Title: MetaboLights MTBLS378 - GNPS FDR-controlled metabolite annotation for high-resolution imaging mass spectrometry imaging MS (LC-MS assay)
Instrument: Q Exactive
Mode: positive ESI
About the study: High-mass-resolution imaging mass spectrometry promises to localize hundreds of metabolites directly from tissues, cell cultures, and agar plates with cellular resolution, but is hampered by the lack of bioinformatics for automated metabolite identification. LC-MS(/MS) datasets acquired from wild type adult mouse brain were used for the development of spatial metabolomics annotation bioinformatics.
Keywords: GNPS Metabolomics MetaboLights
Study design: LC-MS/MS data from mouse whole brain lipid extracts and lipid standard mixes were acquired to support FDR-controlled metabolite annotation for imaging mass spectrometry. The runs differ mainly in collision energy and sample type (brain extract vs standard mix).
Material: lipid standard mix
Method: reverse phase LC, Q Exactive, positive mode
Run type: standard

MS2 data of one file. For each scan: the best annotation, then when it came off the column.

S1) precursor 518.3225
{(86.0971 0.08) <C5H12N+> / (104.1075 1.00) <C5H14NO+> / (184.0736 0.33) / (459.2485 0.64) <C21H41NaO7P+ (C3H9N lost)> / (518.3221 0.69) <precursor>}
S2) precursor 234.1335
{(70.9589 0.04) / (70.9632 0.24) / (155.0700 0.03) / (173.0807 0.15) <C8H13O4+ (C2H7NO lost)> / (199.0968 0.03) / (217.0866 0.03) / (217.1074 1.00) <C10H17O5+ (NH3 lost)>}
S3) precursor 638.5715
{(117.9121 0.04) / (184.0732 0.73) / (250.2974 0.06) / (339.2900 1.00) <C21H39O3+> / (367.6991 0.06) / (370.7405 0.05) / (582.2467 0.81) / (594.2401 0.06) / (597.6051 0.06) / (603.5359 0.46) <C39H71O4+ (H2O + NH3 lost)>}
S4) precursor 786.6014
{(88.0763 0.22) <C4H10NO+> / (184.0734 1.00) / (185.0771 0.10) / (186.0527 0.06) <C4H13NO5P+> / (186.0777 0.04) / (265.2522 0.03) / (603.5347 0.95) <C39H71O4+ (C5H14NO4P lost)>}
S5) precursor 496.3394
{(104.1075 0.69) <C5H14NO+> / (105.1108 0.24) / (106.1122 0.04) / (184.0735 1.00) / (185.0771 0.41) / (186.0779 0.33) / (480.3358 0.18)}
S6) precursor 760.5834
{(60.0817 0.15) <C3H10N+> / (62.0609 0.04) <C2H8NO+> / (184.0735 1.00) / (185.0771 0.07) / (603.5344 0.17) <C39H71O4+ (C3H12NO4P lost)> / (604.5400 0.07) / (605.5427 0.21) / (619.5283 0.04)}

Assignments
S1 (518.3225): [M+Na]+ of LPC 16:0, C24H50NO7P. It comes off at 11.27 min.
S2 (234.1335): [M+NH4]+ of C10H16O5: Lactone G (AA-DEG), O=C1CCCCC(=O)OCCOCCO1, or an isomer much like it. Confidence 0.93. It comes off at 19.35 min.
Candidates for C10H16O5 [M+NH4]+, with the chance of each: Lactone G (AA-DEG), O=C1CCCCC(=O)OCCOCCO1, p=0.45 | other, p=0.55
S3 (638.5715): Fragments are those of a diacylglycerol. Mass fits DG 18:1_18:1, C39H72O5, as [M+NH4]+. Chain lengths come from the fragments; sn-positions and double-bond positions are open. It comes off at 19.15 min.
S4 (786.6014): [M+H]+ of PC 36:2, C44H84NO8P (rule-based lipid annotation). It comes off at 18.47 min.
S5 (496.3394): Level 3: LPC 16:0 | C24H50NO7P | [M+H]+. Branching and the place of the chain on the backbone are not determined. It comes off at 10.87 min.
S6 (760.5834): PC 34:1, C42H82NO8P, [M+H]+; phosphatidylcholine by its class-specific fragments. It comes off at 17.72 min.
